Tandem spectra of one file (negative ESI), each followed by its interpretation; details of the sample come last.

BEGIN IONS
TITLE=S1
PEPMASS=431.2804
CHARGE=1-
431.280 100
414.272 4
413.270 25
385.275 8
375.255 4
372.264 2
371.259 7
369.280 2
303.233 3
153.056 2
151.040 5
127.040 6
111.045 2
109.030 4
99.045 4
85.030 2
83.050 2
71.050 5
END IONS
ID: Composition C26H39O5-; not identified further. Estimated probability 1.00. CE 27.5.
Peaks: m/z 71.050 C4H7O-; m/z 83.050 C5H7O-; m/z 85.030 C4H5O2-; m/z 99.045 C5H7O2-; m/z 109.030 C6H5O2-; m/z 111.045 C6H7O2-; m/z 127.040 C6H7O3-; m/z 151.040 C8H7O3-; m/z 153.056 C8H9O3-; m/z 303.233 C20H31O2-; m/z 369.280 C25H37O2- (CH2O3 lost); m/z 371.259 C24H35O3- (C2H4O2 lost); m/z 375.255 C23H35O4- (C3H4O lost); m/z 385.275 C25H37O3- (CH2O2 lost); m/z 413.270 C26H37O4- (H2O lost); m/z 431.280 C26H39O5- precursor

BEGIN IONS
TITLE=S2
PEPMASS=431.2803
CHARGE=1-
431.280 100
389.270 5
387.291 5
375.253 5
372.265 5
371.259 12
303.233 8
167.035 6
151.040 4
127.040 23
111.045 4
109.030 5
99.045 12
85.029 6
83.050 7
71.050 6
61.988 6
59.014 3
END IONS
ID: Composition C26H39O5-; not identified further. Estimated probability 1.00. CE 27.5.
Peaks: m/z 59.014 C2H3O2-; m/z 71.050 C4H7O-; m/z 83.050 C5H7O-; m/z 85.029 C4H5O2-; m/z 99.045 C5H7O2-; m/z 109.030 C6H5O2-; m/z 111.045 C6H7O2-; m/z 127.040 C6H7O3-; m/z 151.040 C8H7O3-; m/z 167.035 C8H7O4-; m/z 303.233 C20H31O2-; m/z 371.259 C24H35O3- (C2H4O2 lost); m/z 387.291 C25H39O3- (CO2 lost); m/z 389.270 C24H37O4- (C2H2O lost); m/z 431.280 C26H39O5- precursor

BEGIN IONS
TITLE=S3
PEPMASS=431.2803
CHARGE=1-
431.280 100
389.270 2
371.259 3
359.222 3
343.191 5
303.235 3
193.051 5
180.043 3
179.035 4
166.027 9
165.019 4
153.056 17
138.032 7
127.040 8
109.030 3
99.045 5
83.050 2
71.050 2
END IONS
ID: Composition C26H39O5-; not identified further. Estimated probability 0.97. CE 27.5.
Peaks: m/z 71.050 C4H7O-; m/z 83.050 C5H7O-; m/z 99.045 C5H7O2-; m/z 109.030 C6H5O2-; m/z 127.040 C6H7O3-; m/z 138.032 C7H6O3-•; m/z 153.056 C8H9O3-; m/z 165.019 C8H5O4-; m/z 166.027 C8H6O4-•; m/z 179.035 C9H7O4-; m/z 180.043 C9H8O4-•; m/z 193.051 C10H9O4-; m/z 343.191 C21H27O4- (C5H12O lost); m/z 371.259 C24H35O3- (C2H4O2 lost); m/z 389.270 C24H37O4- (C2H2O lost); m/z 431.280 C26H39O5- precursor

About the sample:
Species named by the depositors: Syzygium hancei
Acquired on: Q Exactive
Dataset: Reference metabolome of Syzygium hancei, several tissues, redundant spectra removed
